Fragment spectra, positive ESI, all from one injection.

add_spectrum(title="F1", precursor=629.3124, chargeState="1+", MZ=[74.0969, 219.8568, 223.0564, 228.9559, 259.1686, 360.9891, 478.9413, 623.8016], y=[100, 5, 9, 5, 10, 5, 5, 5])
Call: Level 4: C23H49F3N4O10P+. tR 488 s.
Assigned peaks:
  228.9559: CH4F2O9P+
  74.0969: C4H12N+

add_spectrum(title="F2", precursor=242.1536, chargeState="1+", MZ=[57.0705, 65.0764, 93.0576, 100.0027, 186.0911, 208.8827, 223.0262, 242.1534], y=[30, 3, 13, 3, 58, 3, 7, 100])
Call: The ion is C16H20NO+. Class: Benzene and substituted derivatives. tR 332 s.
Assigned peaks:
  242.1534: C16H20NO+ (precursor)
  186.0911: C12H12NO+ (loss of C4H8)
  93.0576: C6H7N+•
  57.0705: C4H9+

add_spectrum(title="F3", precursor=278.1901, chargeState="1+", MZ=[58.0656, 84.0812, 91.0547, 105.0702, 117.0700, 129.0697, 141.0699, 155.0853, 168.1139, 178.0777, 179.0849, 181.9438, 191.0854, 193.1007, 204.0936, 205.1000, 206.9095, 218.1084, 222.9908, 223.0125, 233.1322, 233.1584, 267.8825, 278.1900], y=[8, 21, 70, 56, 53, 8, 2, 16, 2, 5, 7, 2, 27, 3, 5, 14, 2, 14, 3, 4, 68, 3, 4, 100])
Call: The ion is C20H24N+. tR 206 s.
Assigned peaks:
  278.1900: C20H24N+ (precursor)
  233.1322: C18H17+ (loss of C2H7N)
  218.1084: C17H14+•
  193.1007: C15H13+ (loss of C5H11N)
  191.0854: C15H11+ (loss of C5H13N)
  179.0849: C14H11+ (loss of C6H13N)
  155.0853: C12H11+
  129.0697: C10H9+
  117.0700: C9H9+
  105.0702: C8H9+
  91.0547: C7H7+
  84.0812: C5H10N+
  58.0656: C3H8N+

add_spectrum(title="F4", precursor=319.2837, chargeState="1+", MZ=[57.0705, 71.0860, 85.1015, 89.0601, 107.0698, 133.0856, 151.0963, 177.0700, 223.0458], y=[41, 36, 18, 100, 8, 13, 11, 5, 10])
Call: [M+H]+ of Triethylene Glycol Monododecyl Ether (C18H38O4); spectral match. CCCCCCCCCCCCOCCOCCOCCO The spectrum does not place double bonds or branches. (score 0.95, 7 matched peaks). tR 348 s.
Assigned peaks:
  151.0963: C6H15O4+
  107.0698: C4H11O3+
  85.1015: C6H13+
  71.0860: C5H11+
  57.0705: C4H9+

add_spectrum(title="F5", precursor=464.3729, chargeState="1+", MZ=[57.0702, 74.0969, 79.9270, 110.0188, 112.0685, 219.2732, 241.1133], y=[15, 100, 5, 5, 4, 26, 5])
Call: The ion is C28H50NO4+. tR 381 s.
Assigned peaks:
  74.0969: C4H12N+
  57.0702: C4H9+

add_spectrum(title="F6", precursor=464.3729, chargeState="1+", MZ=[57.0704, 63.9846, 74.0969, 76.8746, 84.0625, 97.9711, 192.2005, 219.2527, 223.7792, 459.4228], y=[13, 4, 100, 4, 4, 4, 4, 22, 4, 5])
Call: The ion is C28H50NO4+. tR 197 s.
Assigned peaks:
  74.0969: C4H12N+
  57.0704: C4H9+

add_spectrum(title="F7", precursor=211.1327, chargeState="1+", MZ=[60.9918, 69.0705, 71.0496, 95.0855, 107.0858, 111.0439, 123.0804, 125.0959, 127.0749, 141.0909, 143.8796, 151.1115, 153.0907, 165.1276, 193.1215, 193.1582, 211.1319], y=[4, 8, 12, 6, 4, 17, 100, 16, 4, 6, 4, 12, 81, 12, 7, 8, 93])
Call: The ion is C12H19O3+. tR 207 s.
Assigned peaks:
  211.1319: C12H19O3+ (precursor)
  193.1215: C12H17O2+ (loss of H2O)
  165.1276: C11H17O+ (loss of CH2O2)
  153.0907: C9H13O2+ (loss of C3H6O)
  151.1115: C10H15O+ (loss of C2H4O2)
  141.0909: C8H13O2+ (loss of C4H6O)
  125.0959: C8H13O+ (loss of C4H6O2)
  123.0804: C8H11O+ (loss of C4H8O2)
  111.0439: C6H7O2+
  107.0858: C8H11+
  95.0855: C7H11+
  71.0496: C4H7O+
  69.0705: C5H9+

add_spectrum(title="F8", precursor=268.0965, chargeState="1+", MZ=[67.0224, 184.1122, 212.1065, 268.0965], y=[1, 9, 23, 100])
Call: The ion is C16H14NO3+. Class: Coumarins and derivatives. tR 285 s.
Candidates, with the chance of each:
  0.30 Coumarin 343, O=C(O)c1cc2cc3c4c(c2oc1=O)CCCN4CCC3 as [M+H-H2O]+
  0.04 Cc1cc(=O)oc2c1c(=O)n1c3c(cccc23)CCC1 as [M+H]+
  0.66 none of these
Assigned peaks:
  268.0965: C16H14NO3+ (precursor)
  212.1065: C14H14NO+ (loss of C2O2)
  184.1122: C13H14N+ (loss of C3O3)

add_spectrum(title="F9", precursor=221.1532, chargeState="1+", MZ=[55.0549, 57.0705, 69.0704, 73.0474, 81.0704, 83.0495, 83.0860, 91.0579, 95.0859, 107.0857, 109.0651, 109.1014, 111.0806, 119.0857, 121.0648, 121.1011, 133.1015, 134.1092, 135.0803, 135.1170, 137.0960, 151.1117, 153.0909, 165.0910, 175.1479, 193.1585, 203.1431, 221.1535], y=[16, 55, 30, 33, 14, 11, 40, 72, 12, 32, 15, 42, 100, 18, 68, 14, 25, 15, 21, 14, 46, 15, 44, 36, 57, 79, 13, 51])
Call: The ion is C14H21O2+. tR 346 s.
Assigned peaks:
  221.1535: C14H21O2+ (precursor)
  203.1431: C14H19O+ (loss of H2O)
  193.1585: C13H21O+ (loss of CO)
  175.1479: C13H19+ (loss of CH2O2)
  165.0910: C10H13O2+ (loss of C4H8)
  153.0909: C9H13O2+ (loss of C5H8)
  151.1117: C10H15O+ (loss of C4H6O)
  137.0960: C9H13O+ (loss of C5H8O)
  135.1170: C10H15+ (loss of C4H6O2)
  135.0803: C9H11O+ (loss of C5H10O)
  134.1092: C10H14+•
  133.1015: C10H13+ (loss of C4H8O2)
  121.1011: C9H13+
  121.0648: C8H9O+
  119.0857: C9H11+
  111.0806: C7H11O+
  109.1014: C8H13+
  109.0651: C7H9O+
  107.0857: C8H11+
  95.0859: C7H11+
  83.0860: C6H11+
  83.0495: C5H7O+
  81.0704: C6H9+
  69.0704: C5H9+
  57.0705: C4H9+
  55.0549: C4H7+

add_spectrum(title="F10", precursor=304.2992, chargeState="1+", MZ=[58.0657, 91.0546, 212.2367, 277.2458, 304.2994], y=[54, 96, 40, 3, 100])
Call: Benzododecinium, CCCCCCCCCCCC[N+](C)(C)Cc1ccccc1 or a close isomer (C21H38N, [M]+). tR 287 s.
Candidates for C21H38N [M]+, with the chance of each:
  0.97 Benzododecinium, CCCCCCCCCCCC[N+](C)(C)Cc1ccccc1
  0.03 none of these
Assigned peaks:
  304.2994: C21H38N+ (precursor)
  212.2367: C14H30N+ (loss of C7H8)
  91.0546: C7H7+
  58.0657: C3H8N+

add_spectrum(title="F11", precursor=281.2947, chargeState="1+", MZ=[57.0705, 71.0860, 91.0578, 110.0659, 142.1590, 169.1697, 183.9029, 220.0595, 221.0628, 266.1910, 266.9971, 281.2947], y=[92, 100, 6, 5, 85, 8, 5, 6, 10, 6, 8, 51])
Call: Likely formula C18H36N2 ([M+H]+, ion C18H37N2+). Class: Organonitrogen compounds. tR 378 s.
Assigned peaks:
  281.2947: C18H37N2+ (precursor)
  169.1697: C10H21N2+
  142.1590: C9H20N+
  71.0860: C5H11+
  57.0705: C4H9+

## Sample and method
Mass spectrometer: Q Exactive HF
Run type: blank
Project: Pseudomonas donghuensis - fungistatic metabolite - Kinetic profile
MassIVE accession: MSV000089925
